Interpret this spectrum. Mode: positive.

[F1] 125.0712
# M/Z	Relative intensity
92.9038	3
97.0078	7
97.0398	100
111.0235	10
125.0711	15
Likely formula C6H8N2O ([M+H]+, ion C6H9N2O+). tR 525 s.
Assigned peaks: 97.0398 C4H5N2O+ (C2H4 lost); 125.0711 C6H9N2O+ precursor

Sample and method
MS platform: Orbitrap ID-X
Preparation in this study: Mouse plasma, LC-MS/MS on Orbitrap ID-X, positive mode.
Sample metadata: method: positive mode, Orbitrap ID-X; run type: pooled QC
Data set: Snake Metabolomics bothrops Daboia
Repository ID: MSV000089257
